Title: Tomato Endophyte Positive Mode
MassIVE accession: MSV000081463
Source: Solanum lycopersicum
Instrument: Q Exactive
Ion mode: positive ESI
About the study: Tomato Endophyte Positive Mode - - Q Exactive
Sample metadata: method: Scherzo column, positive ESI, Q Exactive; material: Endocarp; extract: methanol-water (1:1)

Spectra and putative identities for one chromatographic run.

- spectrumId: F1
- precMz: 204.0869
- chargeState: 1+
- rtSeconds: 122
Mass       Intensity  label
86.0967    1.000      C5H12N+ loss of C3H2O5
87.0999    0.605
204.0867   0.167      C8H14NO5+ (precursor)
114.0552   0.146      C5H8NO2+ loss of C3H6O3
126.0552   0.133      C6H8NO2+ loss of C2H6O3
84.0447    0.110      C4H6NO+ loss of C4H8O4
96.0445    0.103      C5H6NO+ loss of C3H8O4
97.0286    0.093      C5H5O2+ loss of C3H9NO3
158.1180   0.089
168.0659   0.050      C8H10NO3+ loss of 2 H2O
85.0287    0.049      C4H5O2+ loss of C4H9NO3
138.0552   0.047      C7H8NO2+ loss of CH6O3
//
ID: Composition C8H14NO5+; not identified further.
Structure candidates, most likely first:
- CN(C=O)C1C(O)OC(CO)C(O)C1O as [M+H-H2O]+, p=14%
- CC1=NC2C(O1)OC(CO)C(O)C2O as [M+H]+, p=4%
- none of these, p=82%

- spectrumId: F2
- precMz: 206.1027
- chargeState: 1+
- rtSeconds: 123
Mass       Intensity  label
90.0552    1.000      C3H8NO2+ loss of C5H8O3
188.0921   0.876      C8H14NO4+ loss of H2O
142.0325   0.684
146.0815   0.520      C6H12NO3+ loss of C2H4O2
128.0708   0.337      C6H10NO2+ loss of C2H6O3
84.0447    0.269      C4H6NO+ loss of C4H10O4
170.0816   0.268      C8H12NO3+ loss of 2 H2O
128.0345   0.258      C5H6NO3+ loss of C3H10O2
160.0431   0.245
142.0866   0.241      C7H12NO2+ loss of CH2O2 + H2O
100.0395   0.240      C4H6NO2+ loss of C4H10O3
206.1030   0.237      C8H16NO5+ (precursor)
116.0345   0.214      C4H6NO3+ loss of C4H10O2
72.0448    0.206      C3H6NO+ loss of C5H10O4
160.0974   0.192      C7H14NO3+ loss of CH2O2
112.0759   0.188      C6H10NO+ loss of C2H6O4
85.0287    0.168      C4H5O2+ loss of C4H11NO3
100.0218   0.157
146.0273   0.142
160.0793   0.139
80.0498    0.136      C5H6N+ loss of C3H10O5
89.0599    0.133      C4H9O2+ loss of C4H7NO3
//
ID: C8H16NO5+; most likely C8H15NO5 as [M+H]+. No structure assigned.
Structure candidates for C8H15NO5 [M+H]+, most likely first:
- 3-[(2,3-dihydroxy-3-methylbutanoyl)amino]propanoic acid, CC(C)(O)C(O)C(=O)NCCC(=O)O, p=23%
- none of these, p=77%

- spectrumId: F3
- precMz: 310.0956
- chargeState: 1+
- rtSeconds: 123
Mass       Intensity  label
84.0446    1.000      C4H6NO+
163.0426   0.997      C6H11O3S+ loss of C5H9NO4
114.0552   0.645      C5H8NO2+ loss of C6H12O5S
226.0714   0.632      C10H12NO5+ loss of CH8O2S
127.0214   0.541      C6H7OS+ loss of C5H13NO6
130.0501   0.513      C5H8NO3+ loss of C6H12O4S
160.0608   0.509      C6H10NO4+ loss of C5H10O3S
148.0607   0.495      C5H10NO4+ loss of C6H10O3S
145.0321   0.475      C6H9O2S+ loss of C5H11NO5
126.0552   0.465      C6H8NO2+ loss of C5H12O5S
310.0947   0.394      C11H20NO7S+ (precursor)
91.0213    0.368      C3H7OS+
97.0286    0.348      C5H5O2+
96.0445    0.310      C5H6NO+
102.0550   0.304      C4H8NO2+
180.0657   0.282      C9H10NO3+ loss of C2H10O4S
75.0267    0.281      C3H7S+
142.0502   0.267      C6H8NO3+ loss of C5H12O4S
98.0602    0.261      C5H8NO+
85.0287    0.228      C4H5O2+
103.0213   0.204      C4H7OS+
190.0711   0.158      C7H12NO5+ loss of C4H8O2S
//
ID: Ion formula probably C11H20NO7S+.

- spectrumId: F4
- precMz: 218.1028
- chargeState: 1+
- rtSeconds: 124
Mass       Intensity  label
172.0972   1.000      C8H14NO3+ loss of CH2O2
218.1029   0.771      C9H16NO5+ (precursor)
154.0866   0.425      C8H12NO2+ loss of CH2O2 + H2O
126.0916   0.373      C7H12NO+ loss of C2H4O4
72.0812    0.359
128.0709   0.148      C6H10NO2+ loss of C3H6O3
82.0654    0.127      C5H8N+ loss of C4H8O5
200.0920   0.082      C9H14NO4+ loss of H2O
73.0845    0.073
200.1285   0.055
128.0345   0.052
84.0811    0.050      C5H10N+ loss of C4H6O5
//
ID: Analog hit: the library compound | CC(NC(C(=O)O)C(C)O)C(=O)O | [M+H]+ | delta +26.0157 | +C2H2. Likely C9H15NO5, observed as [M+H]+. Reads as C2H2 more (two carbons and a double bond). The link is tentative.

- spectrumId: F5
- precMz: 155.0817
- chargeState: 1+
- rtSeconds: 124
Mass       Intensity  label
155.0817   1.000      C7H11N2O2+ (precursor)
127.0504   0.203      C5H7N2O2+ loss of C2H4
83.0606    0.157      C4H7N2+ loss of C3H4O2
111.0443   0.148      C6H7O2+ loss of CH4N2
137.0236   0.137
81.0338    0.119      C5H5O+ loss of C2H6N2O
109.0287   0.106      C6H5O2+ loss of CH6N2
137.0599   0.085
127.0866   0.056      C6H11N2O+ loss of CO
109.0651   0.048
81.0702    0.044      C6H9+ loss of CH2N2O2
95.0494    0.044      C6H7O+ loss of CH4N2O
109.0399   0.038      C5H5N2O+ loss of C2H6O
109.0763   0.036      C6H9N2+ loss of CH2O2
81.0450    0.032      C4H5N2+ loss of C3H6O2
113.0599   0.032      C6H9O2+ loss of CH2N2
137.0804   0.024
87.0443    0.020      C4H7O2+ loss of C3H4N2
99.0441    0.019      C5H7O2+ loss of C2H4N2
70.0655    0.019      C4H8N+ loss of C3H3NO2
123.0078   0.018
127.0757   0.017
//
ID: Composition C7H11N2O2+; not identified further.

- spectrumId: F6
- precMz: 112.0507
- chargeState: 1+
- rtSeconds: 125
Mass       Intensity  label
112.0508   1.000      C4H6N3O+ (precursor)
95.0242    0.170      C4H3N2O+ loss of NH3
70.0292    0.109      C3H4NO+ loss of CH2N2
96.0082    0.075
94.0402    0.020      C4H4N3+ loss of H2O
95.0604    0.010
84.0811    0.008
//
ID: Composition C4H6N3O+; not identified further. Class: Diazines.

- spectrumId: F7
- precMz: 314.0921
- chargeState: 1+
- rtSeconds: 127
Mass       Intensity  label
136.0621   1.000      C5H6N5+ protonated adenine
97.0287    0.490      C5H5O2+
314.0881   0.203
164.0571   0.082      C6H6N5O+ loss of C5H10O3S
296.0804   0.055
70.0656    0.053      C4H8N+
178.0728   0.043      C7H8N5O+ loss of C4H8O3S
//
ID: 5'-Deoxy-5'-(methylsulfinyl)adenosine, C11H15N5O4S, [M+H]+, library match (level 2). SMILES CS(=O)CC1OC(n2cnc3c(N)ncnc32)C(O)C1O. (5'-deoxyribonucleosides)

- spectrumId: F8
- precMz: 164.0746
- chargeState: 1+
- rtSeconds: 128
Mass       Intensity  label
104.0531   1.000      C4H10NS+ loss of C2H4O2
147.0477   0.439      C6H11O2S+ loss of NH3
123.0443   0.383
95.0494    0.188      C6H7O+ loss of H7NOS
119.0494   0.180
116.0709   0.179      C5H10NO2+ loss of CH4S
87.0266    0.145      C4H7S+ loss of C2H7NO2
88.0396    0.132      C3H6NO2+ loss of C3H8S
164.0719   0.125
108.0446   0.050
91.0545    0.044
136.0760   0.044
//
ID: Composition C6H14NO2S+; not identified further. Class: Carboxylic acids and derivatives.

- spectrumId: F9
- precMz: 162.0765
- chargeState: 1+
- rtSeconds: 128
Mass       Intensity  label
120.0658   1.000      C4H10NO3+ loss of C2H2O
74.0605    0.849      C3H8NO+ loss of C3H4O3
102.0552   0.475      C4H8NO2+ loss of C2H4O2
116.0709   0.456      C5H10NO2+ loss of CH2O2
84.0447    0.263      C4H6NO+ loss of C2H6O3
103.0392   0.261      C4H7O3+ loss of C2H5NO
84.0811    0.125      C5H10N+ loss of CH2O4
144.0659   0.102      C6H10NO3+ loss of H2O
85.0287    0.100      C4H5O2+ loss of C2H7NO2
98.0603    0.081      C5H8NO+ loss of CH2O2 + H2O
162.0770   0.052      C6H12NO4+ (precursor)
//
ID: Composition C6H12NO4+; not identified further. Possibly formed in the source.

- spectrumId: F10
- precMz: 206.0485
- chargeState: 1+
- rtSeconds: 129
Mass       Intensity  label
142.0324   1.000      C6H8NOS+ loss of CH2O2 + H2O
90.0551    0.468      C3H8NO2+ loss of C4H4O2S
84.0447    0.365      C4H6NO+ loss of C3H6O3S
188.0920   0.347
206.0487   0.272      C7H12NO4S+ (precursor)
85.0286    0.255      C4H5O2+ loss of C3H7NO2S
160.0430   0.235      C6H10NO2S+ loss of CH2O2
146.0814   0.226      C6H12NO3+ loss of COS
80.0498    0.199      C5H6N+ loss of C2H6O4S
114.0374   0.188      C5H8NS+ loss of C2H4O4
146.0273   0.167      C5H8NO2S+ loss of C2H4O2
100.0217   0.153      C4H6NS+ loss of C3H6O4
189.0219   0.144      C7H9O4S+ loss of NH3
128.0708   0.144      C6H10NO2+ loss of CH2O2S
170.0815   0.108
188.0379   0.101      C7H10NO3S+ loss of H2O
102.0551   0.098      C4H8NO2+ loss of C3H4O2S
72.0448    0.095      C3H6NO+ loss of C4H6O3S
142.0866   0.088      C7H12NO2+ loss of O2S
116.0345   0.085      C4H6NO3+ loss of C3H6OS
86.9901    0.084      C3H3OS+ loss of C4H9NO3
160.0971   0.076
//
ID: C7H12NO4S+; most likely C7H11NO4S as [M+H]+. No structure assigned. Class: Carboxylic acids and derivatives.
Structure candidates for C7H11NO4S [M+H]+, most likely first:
- 4-[[(1R)-1-carboxy-2-sulfanylethyl]amino]but-2-enoic acid, O=C(O)C=CCNC(CS)C(=O)O, p=15%
- O=C(O)CCC1NC(C(=O)O)CS1 (in silico), p=5%
- none of these, p=80%

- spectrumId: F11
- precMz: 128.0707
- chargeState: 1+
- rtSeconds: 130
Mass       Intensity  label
128.0708   1.000      C6H10NO2+ (precursor)
82.0654    0.857      C5H8N+ loss of CH2O2
110.0602   0.218      C6H8NO+ loss of H2O
100.0759   0.158      C5H10NO+ loss of CO
110.0318   0.078
111.0078   0.066
100.0475   0.065
80.0498    0.063      C5H6N+ loss of CH4O2
82.0371    0.052
83.0494    0.045      C5H7O+ loss of CH3NO
//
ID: Composition C6H10NO2+; not identified further.

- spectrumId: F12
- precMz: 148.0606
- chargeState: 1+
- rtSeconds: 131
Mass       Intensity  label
84.0447    1.000      C4H6NO+ loss of CH2O2 + H2O
102.0552   0.253      C4H8NO2+ loss of CH2O2
130.0501   0.172      C5H8NO3+ loss of H2O
148.0610   0.049      C5H10NO4+ (precursor)
//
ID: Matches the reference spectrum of glutamic acid. Formula C5H9NO4, ion [M+H]+, structure NC(CCC(=O)O)C(=O)O.

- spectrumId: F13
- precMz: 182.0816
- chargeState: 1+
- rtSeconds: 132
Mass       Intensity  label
136.0760   1.000      C8H10NO+ loss of CH2O2
123.0442   0.460      C7H7O2+ loss of C2H5NO
119.0494   0.345      C8H7O+ loss of CH5NO2
165.0549   0.305      C9H9O3+ loss of NH3
91.0544    0.191      C7H7+ loss of C2H5NO3
147.0443   0.181      C9H7O2+ loss of H2O + NH3
150.0553   0.140      C8H8NO2+ loss of CH4O
182.0814   0.116      C9H12NO3+ (precursor)
95.0493    0.085      C6H7O+ loss of C3H5NO2
//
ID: Composition C9H12NO3+; not identified further. Class: Carboxylic acids and derivatives.

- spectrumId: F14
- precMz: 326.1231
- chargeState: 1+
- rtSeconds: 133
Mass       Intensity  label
308.1133   1.000      C15H18NO6+ loss of H2O
326.1248   0.773      C15H20NO7+ (precursor)
280.1182   0.772      C14H18NO5+ loss of CH2O2
136.0759   0.754      C8H10NO+ loss of C7H10O6
148.0759   0.734      C9H10NO+ loss of C6H10O6
165.0551   0.634      C9H9O3+ loss of C6H11NO4
123.0443   0.632      C7H7O2+
110.0715   0.503
119.0494   0.403      C8H7O+
107.0493   0.385      C7H7O+
182.0818   0.378      C9H12NO3+ loss of C6H8O4
97.0286    0.360      C5H5O2+
147.0443   0.328      C9H7O2+ loss of C6H13NO5
84.0447    0.308      C4H6NO+
130.0501   0.199      C5H8NO3+ loss of C10H12O4
127.0392   0.174      C6H7O3+ loss of C9H13NO4
112.0395   0.169      C5H6NO2+
144.0658   0.165      C6H10NO3+ loss of C9H10O4
194.0814   0.162      C10H12NO3+ loss of C5H8O4
262.1088   0.147      C14H16NO4+ loss of CH2O2 + H2O
87.0317    0.135
85.0287    0.132      C4H5O2+
//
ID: Composition C15H20NO7+; not identified further. Class: Carboxylic acids and derivatives.

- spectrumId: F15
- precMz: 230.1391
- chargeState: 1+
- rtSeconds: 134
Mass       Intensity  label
230.1391   1.000      C11H20NO4+ (precursor)
70.0656    0.633      C4H8N+ loss of C7H12O4
86.0967    0.339      C5H12N+ loss of C6H8O4
72.0812    0.298      C4H10N+ loss of C7H10O4
98.0603    0.247      C5H8NO+ loss of C6H12O3
98.0966    0.239      C6H12N+ loss of C5H8O4
84.0811    0.189      C5H10N+ loss of C6H10O4
86.0603    0.168      C4H8NO+ loss of C7H12O3
212.0922   0.120
130.0865   0.115      C6H12NO2+ loss of C5H8O2
84.0447    0.103      C4H6NO+ loss of C7H14O3
212.1284   0.099      C11H18NO3+ loss of H2O
194.0817   0.093
97.0286    0.088      C5H5O2+ loss of C6H15NO2
87.0444    0.085      C4H7O2+ loss of C7H13NO2
156.0658   0.083      C7H10NO3+ loss of C4H10O
81.0339    0.080      C5H5O+ loss of C6H15NO3
172.1085   0.071
142.0866   0.071      C7H12NO2+ loss of C4H8O2
143.0906   0.067
128.1071   0.063      C7H14NO+ loss of C4H6O3
71.0690    0.062
//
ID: Composition C11H20NO4+; not identified further.

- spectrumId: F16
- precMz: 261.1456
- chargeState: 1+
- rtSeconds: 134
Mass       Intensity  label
86.0967    1.000      C5H12N+ loss of C6H9NO5
98.9844    0.293
148.0607   0.210      C5H10NO4+ loss of C6H11NO
81.0338    0.145      C5H5O+ loss of C6H16N2O4
109.0286   0.141      C6H5O2+ loss of C5H16N2O3
261.1456   0.092      C11H21N2O5+ (precursor)
84.0446    0.061      C4H6NO+ loss of C7H15NO4
130.0502   0.061      C5H8NO3+ loss of C6H13NO2
84.0811    0.060      C5H10N+ loss of C6H11NO5
72.0812    0.052      C4H10N+ loss of C7H11NO5
85.0287    0.046      C4H5O2+ loss of C7H16N2O3
243.0479   0.044
//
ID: Ion formula probably C11H21N2O5+. Class: Carboxylic acids and derivatives.

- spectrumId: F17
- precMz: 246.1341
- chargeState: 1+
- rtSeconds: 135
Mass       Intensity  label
200.1285   1.000      C10H18NO3+ loss of CH2O2
246.1340   0.876      C11H20NO5+ (precursor)
228.1235   0.586      C11H18NO4+ loss of H2O
84.0811    0.406      C5H10N+ loss of C6H10O5
86.0967    0.363      C5H12N+ loss of C6H8O5
182.1180   0.275      C10H16NO2+ loss of CH2O2 + H2O
131.0580   0.233
72.0812    0.227      C4H10N+ loss of C7H10O5
87.0317    0.213
129.1025   0.208
147.1131   0.199
130.0865   0.178      C6H12NO2+ loss of C5H8O3
168.0659   0.170      C8H10NO3+ loss of C3H10O2
218.1391   0.157      C10H20NO4+ loss of CO
98.0966    0.126      C6H12N+ loss of C5H8O5
114.0551   0.121      C5H8NO2+ loss of C6H12O3
84.0447    0.116      C4H6NO+ loss of C7H14O4
70.0655    0.108      C4H8N+ loss of C7H12O5
140.0709   0.087      C7H10NO2+ loss of C4H10O3
152.0710   0.079      C8H10NO2+ loss of C3H10O3
94.0654    0.078      C6H8N+ loss of C5H12O5
154.0867   0.075      C8H12NO2+ loss of C3H8O3
//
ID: Composition C11H20NO5+; not identified further. Class: Carboxylic acids and derivatives.

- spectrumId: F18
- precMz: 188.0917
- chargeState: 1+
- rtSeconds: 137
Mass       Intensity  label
146.0814   1.000      C6H12NO3+ loss of C2H2O
142.0866   0.478      C7H12NO2+ loss of CH2O2
128.0708   0.426      C6H10NO2+ loss of C2H4O2
100.0759   0.423      C5H10NO+ loss of C3H4O3
86.0967    0.325      C5H12N+ loss of C3H2O4
84.0811    0.309      C5H10N+ loss of C3H4O4
188.0921   0.282      C8H14NO4+ (precursor)
101.0599   0.264      C5H9O2+ loss of C3H5NO2
87.0443    0.229      C4H7O2+ loss of C4H7NO2
83.0494    0.221      C5H7O+ loss of C3H7NO3
142.0325   0.137
82.0654    0.126      C5H8N+ loss of C3H6O4
144.1022   0.089      C7H14NO2+ loss of CO2
102.0552   0.084      C4H8NO2+ loss of C4H6O2
84.0447    0.075      C4H6NO+ loss of C4H8O3
170.1179   0.074
130.0865   0.068      C6H12NO2+ loss of C2H2O2
129.0547   0.066      C6H9O3+ loss of C2H5NO
142.1228   0.066
110.0602   0.062      C6H8NO+ loss of C2H6O3
170.0817   0.059      C8H12NO3+ loss of H2O
129.1026   0.059
//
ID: Composition C8H14NO4+; not identified further.

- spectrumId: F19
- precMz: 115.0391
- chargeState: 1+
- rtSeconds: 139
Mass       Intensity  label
87.0443    1.000      C4H7O2+ loss of CO
115.0392   0.949      C5H7O3+ (precursor)
87.0079    0.212      C3H3O3+ loss of C2H4
97.0286    0.088      C5H5O2+ loss of H2O
70.0655    0.043
//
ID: Composition C5H7O3+; not identified further.

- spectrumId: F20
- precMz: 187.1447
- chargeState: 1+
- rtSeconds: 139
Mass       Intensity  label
86.0967    1.000      C5H12N+ loss of C4H7NO2
84.0810    0.440      C5H10N+ loss of C4H9NO2
130.0865   0.309      C6H12NO2+ loss of C3H7N
147.1131   0.274      C6H15N2O2+ loss of C3H4
129.1024   0.182      C6H13N2O+ loss of C3H6O
72.0812    0.178      C4H10N+ loss of C5H9NO2
142.0866   0.132      C7H12NO2+ loss of C2H7N
70.0655    0.104      C4H8N+ loss of C5H11NO2
84.0447    0.068      C4H6NO+ loss of C5H13NO
127.0868   0.061      C6H11N2O+ loss of C3H8O
87.0999    0.050
82.0654    0.046      C5H8N+ loss of C4H11NO2
144.0811   0.044
115.0588   0.042
//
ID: Composition C9H19N2O2+; not identified further.

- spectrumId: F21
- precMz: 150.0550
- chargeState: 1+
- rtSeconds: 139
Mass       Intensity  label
150.0553   1.000      C8H8NO2+ (precursor)
94.0653    0.584      C6H8N+ loss of C2O2
122.0602   0.363      C7H8NO+ loss of CO
106.0653   0.187      C7H8N+ loss of CO2
//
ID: Composition C8H8NO2+; not identified further. Class: Pyridines and derivatives.
Structure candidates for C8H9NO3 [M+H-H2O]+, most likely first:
- Pyridoxal, Cc1ncc(CO)c(C=O)c1O, p=30%
- none of these, p=70%

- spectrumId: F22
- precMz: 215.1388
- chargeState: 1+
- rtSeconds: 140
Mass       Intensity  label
116.0708   1.000      C5H10NO2+ loss of C5H9NO
72.0812    0.552      C4H10N+ valine immonium
70.0656    0.212      C4H8N+ pyrrolinium (proline/pyrrolidine immonium)
215.1392   0.073      C10H19N2O3+ (precursor)
//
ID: Valylproline, C10H18N2O3, [M+H]+, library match (level 2). SMILES CC(C)C(N)C(=O)N1CCCC1C(=O)O

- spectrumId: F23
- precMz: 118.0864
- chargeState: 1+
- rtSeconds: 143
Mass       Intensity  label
118.0865   1.000      C5H12NO2+ (precursor)
72.0812    0.155      C4H10N+ loss of CH2O2
92.0245    0.019
87.0443    0.012      C4H7O2+ loss of CH5N
101.0599   0.011      C5H9O2+ loss of NH3
//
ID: Composition C5H12NO2+; not identified further.

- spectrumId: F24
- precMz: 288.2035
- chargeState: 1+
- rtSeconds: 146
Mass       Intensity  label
288.2030   1.000      C12H26N5O3+ (precursor)
72.0812    0.655      C4H10N+
172.1083   0.457      C7H14N3O2+ loss of C5H12N2O
70.0655    0.361      C4H8N+
130.0865   0.248      C6H12NO2+ loss of C6H14N4O
142.0978   0.211      C6H12N3O+ loss of C6H14N2O2
134.0603   0.161      C8H8NO+ loss of C4H18N4O2
97.0286    0.153      C5H5O2+ loss of C7H21N5O
84.0446    0.150      C4H6NO+
208.0608   0.102
162.0554   0.096
81.0338    0.095      C5H5O+
271.1766   0.080      C12H23N4O3+ loss of NH3
112.0870   0.075      C5H10N3+ loss of C7H16N2O3
180.0656   0.060
226.0715   0.060
86.0966    0.052      C5H12N+
201.1234   0.052      C9H17N2O3+ loss of C3H9N3
157.0975   0.051      C7H13N2O2+ loss of C5H13N3O
115.0868   0.045      C5H11N2O+ loss of C7H15N3O2
239.1505   0.043      C11H19N4O2+ loss of CH7NO
189.1359   0.041
//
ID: C12H26N5O3+; most likely C12H25N5O3 as [M+H]+. No structure assigned. Class: Carboxylic acids and derivatives.

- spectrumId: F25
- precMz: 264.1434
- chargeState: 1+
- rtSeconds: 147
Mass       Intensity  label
200.1284   1.000      C10H18NO3+ loss of CH2O2 + H2O
246.1339   0.724      C11H20NO5+ loss of H2O
84.0447    0.621      C4H6NO+ loss of C7H16O5
228.1234   0.521      C11H18NO4+ loss of 2 H2O
130.0501   0.376      C5H8NO3+ loss of C6H14O3
86.0966    0.306      C5H12N+ loss of C6H10O6
218.1390   0.247      C10H20NO4+ loss of CH2O2
182.1179   0.222      C10H16NO2+ loss of CH6O4
131.0580   0.208
87.0317    0.144
128.1072   0.104      C7H14NO+ loss of C4H8O5
98.0966    0.101      C6H12N+ loss of C5H10O6
88.0394    0.076      C3H6NO2+ loss of C8H16O4
84.0811    0.073
132.1022   0.071      C6H14NO2+ loss of C5H8O4
108.0445   0.054
85.0286    0.053      C4H5O2+ loss of C7H17NO4
70.0655    0.051
164.1073   0.051      C10H14NO+ loss of CH8O5
114.0552   0.047      C5H8NO2+ loss of C6H14O4
190.0713   0.046      C7H12NO5+ loss of C4H10O
99.0441    0.045      C5H7O2+ loss of C6H15NO4
//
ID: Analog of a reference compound (CC(C)CC(NC(C=O)C(O)C(O)C(O)CO)C(=O)O); mass difference -30.0106, -CH2O. Likely C11H21NO6, observed as [M+H]+. Treat the relationship as a lead only.
